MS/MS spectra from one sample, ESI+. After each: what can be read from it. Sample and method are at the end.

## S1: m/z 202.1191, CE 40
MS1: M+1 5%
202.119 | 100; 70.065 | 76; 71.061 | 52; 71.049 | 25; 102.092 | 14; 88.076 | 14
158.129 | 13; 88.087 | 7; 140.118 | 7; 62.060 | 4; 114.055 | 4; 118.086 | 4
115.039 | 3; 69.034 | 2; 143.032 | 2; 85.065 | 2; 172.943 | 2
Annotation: Formula C8H15N3O3, ion [M+H]+. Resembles 2-Oxo-5-(3,3-dimethylguanidine-1-yl)pentanoic acid (CN(C)C(=N)NCCCC(=O)C(=O)O) but not peak for peak; possibly an isomer. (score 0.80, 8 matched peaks). RT 384 s.
Peak assignments: m/z 69.034 C4H5O+; m/z 70.065 C4H8N+; m/z 71.061 C3H7N2+; m/z 88.087 C3H10N3+; m/z 114.055 C5H8NO2+; m/z 115.039 C5H7O3+; m/z 140.118 C7H14N3+; m/z 158.129 C7H16N3O+; m/z 202.119 C8H16N3O3+ (precursor)

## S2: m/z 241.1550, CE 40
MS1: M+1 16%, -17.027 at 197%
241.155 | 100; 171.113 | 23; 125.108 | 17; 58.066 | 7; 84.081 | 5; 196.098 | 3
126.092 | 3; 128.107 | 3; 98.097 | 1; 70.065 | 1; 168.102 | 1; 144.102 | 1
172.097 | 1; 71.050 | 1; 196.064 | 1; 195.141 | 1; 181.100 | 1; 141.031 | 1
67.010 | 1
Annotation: Best ion formula, uncertain: C12H21N2O3+. Estimated probability 0.78. RT 384 s.
Peak assignments: m/z 58.066 C3H8N+; m/z 70.065 C4H8N+; m/z 71.050 C4H7O+; m/z 84.081 C5H10N+; m/z 98.097 C6H12N+; m/z 125.108 C7H13N2+; m/z 126.092 C7H12NO+; m/z 128.107 C7H14NO+; m/z 144.102 C7H14NO2+; m/z 168.102 C9H14NO2+; m/z 171.113 C8H15N2O2+; m/z 172.097 C8H14NO3+; m/z 196.098 C10H14NO3+; m/z 241.155 C12H21N2O3+ (precursor)

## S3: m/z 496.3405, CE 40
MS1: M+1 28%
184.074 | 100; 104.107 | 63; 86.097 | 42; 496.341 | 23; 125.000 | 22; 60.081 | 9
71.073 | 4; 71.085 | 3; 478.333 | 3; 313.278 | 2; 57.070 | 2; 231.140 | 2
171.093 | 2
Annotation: Level 3: LPC 16:0 | C24H50NO7P | [M+H]+. RT 385 s.
Peak assignments: m/z 60.081 C3H10N+; m/z 86.097 C5H12N+; m/z 104.107 C5H14NO+; m/z 125.000 C2H6O4P+; m/z 184.074 C5H15NO4P+; m/z 496.341 C24H51NO7P+ (precursor)

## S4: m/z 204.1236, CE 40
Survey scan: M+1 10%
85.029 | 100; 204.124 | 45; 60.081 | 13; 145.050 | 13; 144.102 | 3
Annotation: Ion formula C9H18NO4+; adduct and structure open. Class: Carboxylic acids and derivatives. Estimated probability 1.00. RT 385 s.
Peak assignments: m/z 60.081 C3H10N+; m/z 85.029 C4H5O2+; m/z 145.050 C6H9O4+; m/z 204.124 C9H18NO4+ (precursor)

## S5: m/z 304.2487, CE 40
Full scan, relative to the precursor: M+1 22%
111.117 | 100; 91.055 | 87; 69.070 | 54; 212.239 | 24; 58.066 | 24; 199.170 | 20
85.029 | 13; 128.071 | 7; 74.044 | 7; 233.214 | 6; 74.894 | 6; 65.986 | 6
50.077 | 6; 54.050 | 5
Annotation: Ion formula C16H34NO4+; adduct and structure open. Estimated probability 0.99. RT 387 s.
Peak assignments: m/z 69.070 C5H9+; m/z 85.029 C4H5O2+; m/z 91.055 C7H7+; m/z 111.117 C8H15+; m/z 199.170 C12H23O2+; m/z 212.239 C14H30N+

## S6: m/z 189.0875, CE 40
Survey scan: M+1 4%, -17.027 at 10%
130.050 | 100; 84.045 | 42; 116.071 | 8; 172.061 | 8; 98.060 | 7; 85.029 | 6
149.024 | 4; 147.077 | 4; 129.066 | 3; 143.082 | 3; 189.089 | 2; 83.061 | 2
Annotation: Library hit: Aceglutamide; C7H12N2O4; [M+H]+; CC(=O)NC(CCC(N)=O)C(=O)O. (Organic acids and derivatives > Carboxylic acids and derivatives). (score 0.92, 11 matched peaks). RT 387 s.
Peak assignments: m/z 83.061 C4H7N2+; m/z 84.045 C4H6NO+; m/z 129.066 C5H9N2O2+; m/z 130.050 C5H8NO3+; m/z 143.082 C6H11N2O2+; m/z 147.077 C5H11N2O3+; m/z 172.061 C7H10NO4+; m/z 189.089 C7H13N2O4+ (precursor)

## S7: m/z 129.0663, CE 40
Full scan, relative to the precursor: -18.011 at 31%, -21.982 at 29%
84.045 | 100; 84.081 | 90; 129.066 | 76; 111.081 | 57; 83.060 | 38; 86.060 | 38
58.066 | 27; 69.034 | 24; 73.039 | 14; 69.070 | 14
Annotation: Ion formula C5H9N2O2+; adduct and structure open. Class: Carboxylic acids and derivatives. Estimated probability 1.00. RT 387 s.
Peak assignments: m/z 58.066 C3H8N+; m/z 69.034 C4H5O+; m/z 73.039 C2H5N2O+; m/z 83.060 C4H7N2+; m/z 84.045 C4H6NO+; m/z 86.060 C4H8NO+; m/z 129.066 C5H9N2O2+ (precursor)
Ranked candidates for C5H10N2O3 [M+H-H2O]+: Glutamine, NC(=O)CCC(N)C(=O)O: 30%; not listed: 70%

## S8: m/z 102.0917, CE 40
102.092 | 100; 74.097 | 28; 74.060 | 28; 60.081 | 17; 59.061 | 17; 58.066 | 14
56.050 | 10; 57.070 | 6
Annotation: Ion formula C5H12NO+; adduct and structure open. Estimated probability 1.00. RT 387 s.
Peak assignments: m/z 56.050 C3H6N+; m/z 57.070 C4H9+; m/z 58.066 C3H8N+; m/z 60.081 C3H10N+; m/z 74.060 C3H8NO+; m/z 74.097 C4H12N+; m/z 102.092 C5H12NO+ (precursor)

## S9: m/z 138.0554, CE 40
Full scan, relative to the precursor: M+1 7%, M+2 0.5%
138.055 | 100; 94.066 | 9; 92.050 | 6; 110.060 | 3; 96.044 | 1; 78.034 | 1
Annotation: Ion formula C7H8NO2+; adduct and structure open. Class: Pyridines and derivatives. Estimated probability 1.00. RT 388 s.
Peak assignments: m/z 78.034 C5H4N+; m/z 92.050 C6H6N+; m/z 94.066 C6H8N+; m/z 96.044 C5H6NO+; m/z 110.060 C6H8NO+; m/z 138.055 C7H8NO2+ (precursor)

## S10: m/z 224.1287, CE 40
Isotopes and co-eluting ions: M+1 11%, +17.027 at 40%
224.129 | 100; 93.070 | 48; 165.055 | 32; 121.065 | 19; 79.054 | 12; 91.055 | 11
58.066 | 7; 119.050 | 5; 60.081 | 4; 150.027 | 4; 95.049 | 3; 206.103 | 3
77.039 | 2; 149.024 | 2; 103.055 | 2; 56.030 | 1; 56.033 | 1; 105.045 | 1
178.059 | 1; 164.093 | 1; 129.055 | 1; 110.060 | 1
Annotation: Ion formula C12H18NO3+; adduct and structure open. Estimated probability 1.00. RT 390 s.
Peak assignments: m/z 58.066 C3H8N+; m/z 60.081 C3H10N+; m/z 77.039 C6H5+; m/z 79.054 C6H7+; m/z 91.055 C7H7+; m/z 93.070 C7H9+; m/z 95.049 C6H7O+; m/z 119.050 C8H7O+; m/z 121.065 C8H9O+; m/z 165.055 C9H9O3+; m/z 224.129 C12H18NO3+ (precursor)
Ranked candidates for C12H18NO3 [M]+: tyrosine betaine, C[N+](C)(C)C(Cc1ccc(O)cc1)C(=O)O: 10%; C[N+](C)(C)CC(OC(=O)O)c1ccccc1 (in silico): 5%; not listed: 85%

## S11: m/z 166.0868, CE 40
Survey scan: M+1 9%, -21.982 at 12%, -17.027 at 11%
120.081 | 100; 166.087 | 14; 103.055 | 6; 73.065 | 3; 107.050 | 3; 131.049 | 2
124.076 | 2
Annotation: Ion formula C9H12NO2+; adduct and structure open. Class: Carboxylic acids and derivatives. Estimated probability 1.00. RT 391 s.
Peak assignments: m/z 103.055 C8H7+; m/z 120.081 C8H10N+; m/z 166.087 C9H12NO2+ (precursor)

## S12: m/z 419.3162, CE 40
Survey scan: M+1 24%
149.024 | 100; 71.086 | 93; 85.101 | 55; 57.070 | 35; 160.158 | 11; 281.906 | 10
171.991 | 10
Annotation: Ion formula C26H43O4+; adduct and structure open. Class: Benzene and substituted derivatives. Estimated probability 1.00. RT 391 s.
Peak assignments: m/z 57.070 C4H9+; m/z 71.086 C5H11+; m/z 85.101 C6H13+; m/z 149.024 C8H5O3+

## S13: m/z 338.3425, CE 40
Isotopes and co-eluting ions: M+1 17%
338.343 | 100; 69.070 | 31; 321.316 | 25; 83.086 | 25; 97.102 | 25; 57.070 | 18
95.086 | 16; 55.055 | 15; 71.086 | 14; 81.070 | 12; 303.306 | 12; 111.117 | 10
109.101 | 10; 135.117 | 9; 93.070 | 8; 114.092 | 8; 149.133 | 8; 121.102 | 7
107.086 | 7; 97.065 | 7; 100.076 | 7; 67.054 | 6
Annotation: [M+H]+ of FA 22:1 amide, C22H43NO; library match, given at the level the spectrum supports. Double-bond position and branching are not determined. Belongs to fatty acid amide. RT 392 s.
Peak assignments: m/z 55.055 C4H7+; m/z 57.070 C4H9+; m/z 67.054 C5H7+; m/z 69.070 C5H9+; m/z 71.086 C5H11+; m/z 81.070 C6H9+; m/z 83.086 C6H11+; m/z 93.070 C7H9+; m/z 95.086 C7H11+; m/z 97.065 C6H9O+; m/z 97.102 C7H13+; m/z 100.076 C5H10NO+; m/z 107.086 C8H11+; m/z 109.101 C8H13+; m/z 111.117 C8H15+; m/z 114.092 C6H12NO+; m/z 121.102 C9H13+; m/z 135.117 C10H15+; m/z 149.133 C11H17+; m/z 303.306 C22H39+; m/z 321.316 C22H41O+; m/z 338.343 C22H44NO+ (precursor)

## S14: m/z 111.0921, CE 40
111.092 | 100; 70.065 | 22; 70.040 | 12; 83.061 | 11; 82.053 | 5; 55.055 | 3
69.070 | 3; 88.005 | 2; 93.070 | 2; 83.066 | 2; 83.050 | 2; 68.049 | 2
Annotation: Ion formula C6H11N2+; adduct and structure open. Estimated probability 1.00. RT 393 s.
Peak assignments: m/z 55.055 C4H7+; m/z 68.049 C4H6N+; m/z 69.070 C5H9+; m/z 70.065 C4H8N+; m/z 83.061 C4H7N2+; m/z 111.092 C6H11N2+ (precursor)

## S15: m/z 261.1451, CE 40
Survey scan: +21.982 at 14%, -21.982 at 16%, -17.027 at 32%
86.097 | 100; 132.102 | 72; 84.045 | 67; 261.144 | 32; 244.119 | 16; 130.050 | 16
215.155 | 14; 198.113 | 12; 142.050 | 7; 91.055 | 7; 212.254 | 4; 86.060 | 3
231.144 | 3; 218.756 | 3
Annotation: Level 2: gamma-Glutamylleucine | C11H20N2O5 | [M+H]+ | CC(C)CC(NC(=O)CCC(N)C(=O)O)C(=O)O Stereochemistry is not determined. Class: Organic acids and derivatives / Carboxylic acids and derivatives. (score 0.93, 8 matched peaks). RT 393 s.
Peak assignments: m/z 84.045 C4H6NO+; m/z 86.060 C4H8NO+; m/z 86.097 C5H12N+; m/z 130.050 C5H8NO3+; m/z 132.102 C6H14NO2+; m/z 142.050 C6H8NO3+; m/z 198.113 C10H16NO3+; m/z 244.119 C11H18NO5+; m/z 261.144 C11H21N2O5+ (precursor)

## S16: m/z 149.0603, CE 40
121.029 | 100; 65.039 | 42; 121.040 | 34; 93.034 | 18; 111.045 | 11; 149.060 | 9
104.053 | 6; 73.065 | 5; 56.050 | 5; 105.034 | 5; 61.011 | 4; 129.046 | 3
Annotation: Ion formula C9H9O2+; adduct and structure open. Estimated probability 1.00. RT 393 s.
Peak assignments: m/z 65.039 C5H5+; m/z 93.034 C6H5O+; m/z 105.034 C7H5O+; m/z 111.045 C6H7O2+; m/z 121.029 C7H5O2+; m/z 149.060 C9H9O2+ (precursor)
Ranked candidates for C9H10O3 [M+H-H2O]+: Ethyl salicylate, CCOC(=O)c1ccccc1O: 19%; 2-Ethoxybenzoic acid, CCOc1ccccc1C(=O)O: 3%; not listed: 78%

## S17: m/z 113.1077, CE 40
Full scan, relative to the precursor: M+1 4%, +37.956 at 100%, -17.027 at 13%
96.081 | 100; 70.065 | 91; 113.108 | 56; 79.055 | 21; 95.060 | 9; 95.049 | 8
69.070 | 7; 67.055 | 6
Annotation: Ion formula C6H13N2+; adduct and structure open. Estimated probability 1.00. RT 393 s.
Peak assignments: m/z 67.055 C5H7+; m/z 69.070 C5H9+; m/z 70.065 C4H8N+; m/z 96.081 C6H10N+; m/z 113.108 C6H13N2+ (precursor)

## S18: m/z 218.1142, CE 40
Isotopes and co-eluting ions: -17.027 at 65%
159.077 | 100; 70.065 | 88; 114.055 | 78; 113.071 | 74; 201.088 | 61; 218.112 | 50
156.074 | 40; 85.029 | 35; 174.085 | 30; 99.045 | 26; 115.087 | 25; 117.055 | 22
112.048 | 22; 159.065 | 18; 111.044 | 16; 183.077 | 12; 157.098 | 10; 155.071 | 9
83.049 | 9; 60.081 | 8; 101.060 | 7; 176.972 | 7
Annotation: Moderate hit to Acetylcitrulline, CC(=O)NC(CCCNC(N)=O)C(=O)O; C8H15N3O4 as [M+H]+. The formula is firmer than the structure. Compound class: Carboxylic acids and derivatives. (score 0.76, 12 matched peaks). RT 393 s.
Peak assignments: m/z 70.065 C4H8N+; m/z 113.071 C5H9N2O+; m/z 114.055 C5H8NO2+; m/z 115.087 C5H11N2O+; m/z 157.098 C7H13N2O2+; m/z 159.077 C6H11N2O3+; m/z 183.077 C8H11N2O3+; m/z 201.088 C8H13N2O4+; m/z 218.112 C8H16N3O4+ (precursor)

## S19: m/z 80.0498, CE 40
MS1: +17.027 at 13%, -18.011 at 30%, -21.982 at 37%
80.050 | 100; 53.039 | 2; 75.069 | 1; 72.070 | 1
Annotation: Ion formula C5H6N+; adduct and structure open. Estimated probability 0.92. RT 394 s.
Peak assignments: m/z 53.039 C4H5+; m/z 80.050 C5H6N+ (precursor)

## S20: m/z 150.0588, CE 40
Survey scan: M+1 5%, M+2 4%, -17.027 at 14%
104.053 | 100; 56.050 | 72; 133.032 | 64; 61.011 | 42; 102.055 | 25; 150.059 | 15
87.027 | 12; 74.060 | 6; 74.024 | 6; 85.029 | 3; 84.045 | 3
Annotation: [M+H]+, C5H11NO2S, CSCCC(N)C(=O)O, Methionine [level 2] Regioisomers cannot be ruled out by MS2. Compound class: Organic acids and derivatives / Carboxylic acids and derivatives. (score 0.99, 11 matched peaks). RT 394 s.
Peak assignments: m/z 56.050 C3H6N+; m/z 61.011 C2H5S+; m/z 74.024 C2H4NO2+; m/z 74.060 C3H8NO+; m/z 84.045 C4H6NO+; m/z 85.029 C4H5O2+; m/z 87.027 C4H7S+; m/z 102.055 C4H8NO2+; m/z 104.053 C4H10NS+; m/z 133.032 C5H9O2S+; m/z 150.059 C5H12NO2S+ (precursor)

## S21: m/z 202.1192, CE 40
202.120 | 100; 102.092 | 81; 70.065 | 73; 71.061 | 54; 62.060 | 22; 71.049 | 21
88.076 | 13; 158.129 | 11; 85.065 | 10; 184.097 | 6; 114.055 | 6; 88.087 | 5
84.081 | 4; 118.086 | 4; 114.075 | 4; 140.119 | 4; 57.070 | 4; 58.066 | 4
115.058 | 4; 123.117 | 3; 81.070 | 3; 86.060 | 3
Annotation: Ion formula C8H16N3O3+; adduct and structure open. Estimated probability 0.92. RT 394 s.
Peak assignments: m/z 57.070 C4H9+; m/z 58.066 C3H8N+; m/z 62.060 C2H8NO+; m/z 70.065 C4H8N+; m/z 71.049 C4H7O+; m/z 71.061 C3H7N2+; m/z 84.081 C5H10N+; m/z 85.065 C5H9O+; m/z 88.076 C4H10NO+; m/z 88.087 C3H10N3+; m/z 102.092 C5H12NO+; m/z 114.055 C5H8NO2+; m/z 118.086 C5H12NO2+; m/z 140.119 C7H14N3+; m/z 158.129 C7H16N3O+; m/z 202.120 C8H16N3O3+ (precursor)

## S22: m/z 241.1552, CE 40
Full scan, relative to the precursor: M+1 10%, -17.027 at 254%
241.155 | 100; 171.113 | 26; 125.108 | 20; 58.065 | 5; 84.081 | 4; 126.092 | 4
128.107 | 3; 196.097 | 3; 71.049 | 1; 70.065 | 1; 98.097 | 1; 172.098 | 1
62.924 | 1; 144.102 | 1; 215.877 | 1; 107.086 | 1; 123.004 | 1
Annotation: Best ion formula, uncertain: C12H21N2O3+. Estimated probability 0.78. RT 395 s.
Peak assignments: m/z 58.065 C3H8N+; m/z 70.065 C4H8N+; m/z 71.049 C4H7O+; m/z 84.081 C5H10N+; m/z 98.097 C6H12N+; m/z 125.108 C7H13N2+; m/z 126.092 C7H12NO+; m/z 128.107 C7H14NO+; m/z 171.113 C8H15N2O2+; m/z 196.097 C10H14NO3+; m/z 241.155 C12H21N2O3+ (precursor)

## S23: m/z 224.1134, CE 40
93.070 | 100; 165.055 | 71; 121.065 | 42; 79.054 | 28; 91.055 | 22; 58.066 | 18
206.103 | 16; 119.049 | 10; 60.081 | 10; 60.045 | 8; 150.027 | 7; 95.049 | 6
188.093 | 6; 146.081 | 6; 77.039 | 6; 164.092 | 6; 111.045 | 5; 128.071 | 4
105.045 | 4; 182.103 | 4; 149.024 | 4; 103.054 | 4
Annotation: Likely formula C8H17NO6 ([M+H]+, ion C8H18NO6+). Class: Organooxygen compounds. Estimated probability 0.99. RT 395 s.
Peak assignments: m/z 58.066 C3H8N+; m/z 60.045 C2H6NO+; m/z 60.081 C3H10N+; m/z 77.039 C6H5+; m/z 79.054 C6H7+; m/z 91.055 C7H7+; m/z 93.070 C7H9+; m/z 95.049 C6H7O+; m/z 111.045 C6H7O2+; m/z 128.071 C6H10NO2+; m/z 146.081 C6H12NO3+; m/z 164.092 C6H14NO4+; m/z 188.093 C8H14NO4+; m/z 206.103 C8H16NO5+
Ranked candidates for C8H17NO6 [M+H]+: N-(1,3,4,5,6-pentahydroxyhexan-2-yl)acetamide, CC(=O)NC(CO)C(O)C(O)C(O)CO: 23%; N-[(2S,3R,4R,5R)-2,3,4,5,6-pentahydroxyhexyl]acetamide, CC(=O)NCC(O)C(O)C(O)C(O)CO: 11%; CC(=O)NCC(O)OC(CO)C(O)CO: 5%; not listed: 61%

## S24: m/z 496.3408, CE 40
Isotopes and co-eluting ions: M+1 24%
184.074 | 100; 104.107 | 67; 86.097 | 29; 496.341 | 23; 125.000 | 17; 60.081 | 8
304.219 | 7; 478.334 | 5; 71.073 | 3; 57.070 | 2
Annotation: lysophosphatidylcholine; LPC 16:0; C24H50NO7P; [M+H]+. The spectrum gives chain length, not branching or attachment site. RT 395 s.
Peak assignments: m/z 60.081 C3H10N+; m/z 86.097 C5H12N+; m/z 104.107 C5H14NO+; m/z 125.000 C2H6O4P+; m/z 184.074 C5H15NO4P+; m/z 496.341 C24H51NO7P+ (precursor)

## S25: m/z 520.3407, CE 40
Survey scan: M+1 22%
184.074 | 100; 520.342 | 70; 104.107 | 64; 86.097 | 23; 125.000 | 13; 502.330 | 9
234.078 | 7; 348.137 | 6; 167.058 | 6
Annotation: Level 3: LPC 18:2 | C26H50NO7P | [M+H]+. RT 395 s.
Peak assignments: m/z 86.097 C5H12N+; m/z 104.107 C5H14NO+; m/z 125.000 C2H6O4P+; m/z 184.074 C5H15NO4P+; m/z 502.330 C26H49NO6P+; m/z 520.342 C26H51NO7P+ (precursor)

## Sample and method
Instrument: Thermo Q Exactive HF-X Orbitrap
Run type: pooled QC
Method: positive ion data-dependent MS/MS
Sample metadata: material: Blood (serum); chromatography: HILIC; SeQuant ZIC- pHILIC (150 x 2.1mm,5um)
Project: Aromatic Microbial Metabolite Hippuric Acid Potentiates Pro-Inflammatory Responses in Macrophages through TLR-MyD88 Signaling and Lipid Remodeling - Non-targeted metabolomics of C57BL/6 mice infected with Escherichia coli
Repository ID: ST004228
